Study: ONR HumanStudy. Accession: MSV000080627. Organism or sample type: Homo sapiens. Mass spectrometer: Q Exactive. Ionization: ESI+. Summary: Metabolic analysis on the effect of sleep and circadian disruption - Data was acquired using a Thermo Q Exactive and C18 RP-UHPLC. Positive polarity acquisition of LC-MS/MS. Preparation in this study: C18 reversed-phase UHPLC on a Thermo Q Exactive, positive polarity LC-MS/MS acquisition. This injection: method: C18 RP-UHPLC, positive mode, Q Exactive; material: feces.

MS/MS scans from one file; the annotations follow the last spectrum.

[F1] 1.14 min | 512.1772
dominant (above 33% of base peak):
167.0702 [C9H11O3+], 177.0546 [C10H9O3+], 209.0809 [C11H13O4+], 227.0912 [C11H15O5+], 268.0810 [C12H14NO6+]
intermediate (8-33%):
106.0287 [C6H4NO+], 124.0394 [C6H6NO2+], 149.0596 [C9H9O2+], 168.0760, 178.0582, 210.0845, 228.0949, 250.0712 [C12H12NO5+]
minor (below 8%):
81.0342, 90.9773, 97.0293, 109.0292, 121.0659 [C8H9O+], 123.0450, 125.0440, 127.0401, 131.0506, 137.0602 [C8H9O2+], 139.0392 [C7H7O3+], 155.0706 [C8H11O3+], 159.0442 [C10H7O2+], 165.0567, 181.0880, 183.0053, 191.0724, 194.0600, 197.0837, 227.0707, 269.0845, 447.3541, 464.1651
[F2] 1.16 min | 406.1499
dominant (above 33% of base peak):
104.0705 [C4H10NO2+], 151.0390 [C8H7O3+], 303.0853 [C16H15O6+]
intermediate (8-33%):
87.0440 [C4H7O2+], 123.0439 [C7H7O2+], 139.0390 [C7H7O3+], 304.0886
minor (below 8%):
86.0599, 105.0750, 147.0441 [C9H7O2+], 152.0425, 153.0564, 163.0388, 165.0546 [C9H9O3+], 167.0720, 173.0626, 181.0494 [C9H9O4+], 193.0497 [C10H9O4+], 207.0684, 217.0892, 285.0753 [C16H13O5+], 304.0571, 305.0953
[F3] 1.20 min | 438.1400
dominant (above 33% of base peak):
123.0441 [C7H7O2+], 139.0390 [C7H7O3+], 289.0698 [C15H13O6+]
intermediate (8-33%):
151.0390 [C8H7O3+], 163.0388 [C9H7O3+], 167.0704 [C9H11O3+], 290.0736
minor (below 8%):
70.0657, 95.0499, 119.0503, 124.0492, 135.0449, 140.0444, 149.0614, 159.0462, 161.0608, 164.0443, 168.0755, 170.0594, 177.0544 [C10H9O3+], 185.0617, 187.0390 [C11H7O3+], 197.0626, 201.0574, 205.0521, 215.0734, 225.0567, 229.0523, 243.0689, 253.0520, 259.1210, 271.0641, 289.0260, 289.0399, 291.0822
[F4] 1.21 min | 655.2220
dominant (above 33% of base peak):
123.0440 [C7H7O2+], 139.0391 [C7H7O3+], 205.0471 [C9H10NaO4+]
intermediate (8-33%):
165.0556 [C9H9O3+], 291.0901 [C8H19O11+], 292.0928, 381.1196 [C18H21O9+], 395.1415 [C12H27O14+], 493.1758 [C17H33O16+], 655.2316
minor (below 8%):
86.0011, 91.9755, 227.0021, 383.1386, 418.1508, 449.4656
[F5] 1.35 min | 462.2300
dominant (above 33% of base peak):
247.1324 [C15H19O3+], 265.1428 [C15H21O4+]
intermediate (8-33%):
135.0805 [C9H11O+], 139.0392 [C7H7O3+], 175.0755 [C11H11O2+], 187.1121 [C13H15O+], 201.1275 [C14H17O+], 203.1067 [C13H15O2+], 217.1224 [C14H17O2+], 229.1222 [C15H17O2+], 266.1465
minor (below 8%):
85.0286 [C4H5O2+], 95.0499 [C6H7O+], 105.0708, 109.0659, 113.0609, 119.0868, 121.0662 [C8H9O+], 123.0454, 123.0816, 137.0978, 145.1026, 147.0822, 157.1031, 159.0820, 159.1190, 161.0964 [C11H13O+], 165.0930, 173.1349, 175.1115 [C12H15O+], 193.0860 [C11H13O3+], 199.1122 [C14H15O+], 211.1122 [C15H15O+], 235.1361, 248.1359, 265.1164
[F6] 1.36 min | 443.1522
dominant (above 33% of base peak):
443.1523 [precursor]
intermediate (8-33%):
173.0210 [C8H6NaO3+], 206.0549
minor (below 8%):
83.0111 [C2H4NaO2+], 95.0112 [C3H4NaO2+], 96.0189, 112.0142, 113.0211 [C3H6NaO3+], 123.0454 [C7H7O2+], 126.0297, 139.0390 [C7H7O3+], 161.0223, 174.0262, 185.0420 [C6H10NaO5+], 201.0399 [C8H9O6+], 203.0524 [C6H12NaO6+], 207.0605, 220.1204, 249.0766, 259.0784 [C9H16NaO7+], 265.1432, 281.1024, 291.0894 [C8H19O11+], 293.0654 [C12H14NaO7+], 413.1414 [C17H26NaO10+ (loss of CH2O)]
[F7] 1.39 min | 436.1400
dominant (above 33% of base peak):
69.0337 [C4H5O+], 97.0284 [C5H5O2+], 115.0390 [C5H7O3+], 133.0498 [C5H9O4+], 167.0700 [C9H11O3+], 230.0421
intermediate (8-33%):
57.0343 [C3H5O+], 73.0285 [C3H5O2+], 85.0283 [C4H5O2+], 87.0440 [C4H7O2+], 89.0604 [C4H9O2+], 123.0438 [C7H7O2+], 137.0251, 139.0408, 150.0761 [C5H12NO4+], 151.0407, 155.0339 [C7H7O4+], 163.0407, 195.0793 [C14H11O+], 211.0627, 223.0746 [C15H11O2+], 229.0736, 247.0838, 289.0713 [C15H13O6+]
minor (below 8%):
70.0656, 83.0496, 98.0323, 111.0449 [C6H7O2+], 116.0716, 127.0393 [C6H7O3+], 155.0714 [C8H11O3+], 157.0509 [C7H9O4+], 193.0522, 231.0479, 259.1219, 303.0885 [C16H15O6+]
[F8] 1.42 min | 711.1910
dominant (above 33% of base peak):
123.0440 [C7H7O2+], 127.0389 [C6H7O3+], 139.0390 [C7H7O3+], 163.0387 [C9H7O3+], 291.0852 [C15H15O6+]
intermediate (8-33%):
135.0439 [C8H7O2+], 151.0388 [C8H7O3+], 165.0544 [C9H9O3+], 247.0595 [C13H11O5+], 259.0600 [C14H11O5+], 271.0588 [C15H11O5+], 275.0542 [C14H11O6+], 283.0592 [C16H11O5+], 287.0540 [C15H11O6+], 289.0694 [C15H13O6+], 301.0699 [C16H13O6+], 409.0908 [C22H17O8+]
minor (below 8%):
73.0286 [C3H5O2+], 128.0425, 140.0427, 147.0458, 164.0424, 167.0359, 191.0344 [C10H7O4+], 205.0526, 229.0498 [C13H9O4+], 233.0441 [C12H9O5+], 243.0646 [C14H11O4+], 257.0431 [C14H9O5+], 272.0622, 288.0612, 290.0736, 292.0878, 299.0537 [C16H11O6+], 427.1007 [C22H19O9+], 447.3571
[F9] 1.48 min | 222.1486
dominant (above 33% of base peak):
87.0440 [C4H7O2+], 136.1122 [C9H14N+ (loss of C4H6O2)], 222.1486 [precursor]
intermediate (8-33%):
113.9637, 137.1155, 141.9586, 155.9747, 159.9690, 177.0910 [C11H13O2+ (loss of C2H7N)], 177.9564, 200.9724
minor (below 8%):
88.0474, 90.9475, 95.0490, 102.9480, 121.0646, 123.0807, 131.9746, 132.9587, 135.0806, 137.9641, 149.0962, 153.9585, 156.9827, 159.9459, 161.0962, 163.0750, 174.9940, 176.9809, 178.0943, 182.9618, 194.9918, 199.9969, 205.0847, 205.1216
[F10] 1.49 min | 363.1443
dominant (above 33% of base peak):
167.0702 [C9H11O3+]
intermediate (8-33%):
123.0441 [C7H7O2+], 133.0648 [C9H9O+], 137.0597 [C8H9O2+], 168.0741, 181.0495 [C9H9O4+], 183.0656 [C9H11O4+]
minor (below 8%):
57.0704 [C4H9+], 70.0659, 84.0815, 85.0244, 85.0293 [C4H5O2+], 95.0497, 97.0291, 116.0712, 121.0660, 127.0399, 130.0876, 138.0654, 147.0460, 149.0251, 151.0402, 155.0702 [C8H11O3+], 165.0563, 165.0908 [C10H13O2+], 177.0574, 181.0880, 182.0554, 183.1040, 184.0707, 191.0729, 193.0498 [C10H9O4+], 232.1228, 301.1083, 313.1107, 314.1148
[F11] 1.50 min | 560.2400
dominant (above 33% of base peak):
167.0702 [C9H11O3+]
intermediate (8-33%):
168.0738, 345.1334
minor (below 8%):
97.0294, 123.0448, 131.0502, 137.0608, 139.0406, 145.0865, 181.0882, 191.0728, 209.0827, 313.1113 [C11H21O10+], 314.1160, 333.1382, 346.1403, 395.8411
[F12] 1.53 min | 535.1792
dominant (above 33% of base peak):
203.0527 [C6H12NaO6+], 535.1791 [precursor]
intermediate (8-33%):
137.0595 [C8H9O2+], 167.0726, 249.9950, 325.1097 [C10H22NaO10+], 355.1154 [C18H20NaO6+]
minor (below 8%):
56.9832, 70.0658, 74.9194, 85.0288, 91.9259, 115.8498, 139.0404, 167.0590, 178.9534, 185.0844, 201.9711, 234.9926, 249.7699, 251.0009, 252.0892, 299.0633, 301.9809, 303.0903, 344.0384, 356.1214, 387.0588 [C15H15O12+], 440.2543, 495.5793, 517.5321

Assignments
F1 (512.1772): Likely formula C23H29NO12 ([M+H]+, ion C23H30NO12+). Estimated probability 0.96.
F2 (406.1499): Likely formula C20H23NO8 ([M+H]+, ion C20H24NO8+). Class: Flavonoids. Estimated probability 0.95.
Structure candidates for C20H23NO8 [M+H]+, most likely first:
O=C(O)CCCNCc1c(O)cc(O)c2c1OC(c1ccc(O)c(O)c1)C(O)C2 (in silico): 0.20
not listed: 0.80
F3 (438.1400): Likely formula C20H20O10 ([M+NH4]+, ion C20H24NO10+). Class: Flavonoids.
F4 (655.2220): Likely formula C28H40O16 ([M+Na]+, ion C28H40NaO16+). This ion alone may not settle the call. Estimated probability 0.92.
F5 (462.2300): Likely formula C21H32O10 ([M+NH4]+, ion C21H36NO10+). Class: Prenol lipids. Estimated probability 0.99.
Structure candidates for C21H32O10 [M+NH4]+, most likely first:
dihydrophaseic acid 4-O-glucoside, CC(C=CC1(O)C2(C)COC1(C)CC(OC1OC(CO)C(O)C(O)C1O)C2)=CC(=O)O: 0.28
CC1C2(OC3OC(CO)C(O)C(O)C3O)CC34CC(=O)OC3(CC(O)C4C)C1(C)CO2: 0.05
not listed: 0.67
F6 (443.1522): Likely formula C18H28O11 ([M+Na]+, ion C18H28NaO11+). Estimated probability 0.96.
F7 (436.1400): Ion formula C17H26NO12+; adduct and structure open. Estimated probability 0.99.
F8 (711.1910): Likely formula C35H34O16 ([M+H]+, ion C35H35O16+). Class: Flavonoids.
Structure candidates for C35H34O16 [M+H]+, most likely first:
Oc1cc(O)c2c(c1)OC(c1ccc(O)c(O)c1)C(OC1OCC(O)C(O)C1O)C2c1c(O)cc(O)c2c1OC(c1ccc(O)c(O)c1)C(O)C2 (in silico): 0.16
Oc1cc(O)c2c(c1)OC(c1ccc(O)c(O)c1)C(O)C2c1c(OC2OCC(O)C(O)C2O)cc(O)c2c1OC(c1ccc(O)c(O)c1)C(O)C2: 0.06
not listed: 0.78
F9 (222.1486): Ion formula C13H20NO2+; adduct and structure open.
F10 (363.1443): Likely formula C19H22O7 ([M+H]+, ion C19H23O7+). Estimated probability 0.93.
F11 (560.2400): Likely formula C25H34O13 ([M+NH4]+, ion C25H38NO13+). Estimated probability 0.99.
F12 (535.1792): Likely formula C24H32O12 ([M+Na]+, ion C24H32NaO12+). Estimated probability 0.96.
Structure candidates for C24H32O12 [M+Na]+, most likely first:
COc1cc(C(OC2OC(CO)C(O)C(O)C2O)C(CO)c2cc(OC)c(O)c(OC)c2)ccc1O (in silico): 0.14
not listed: 0.86
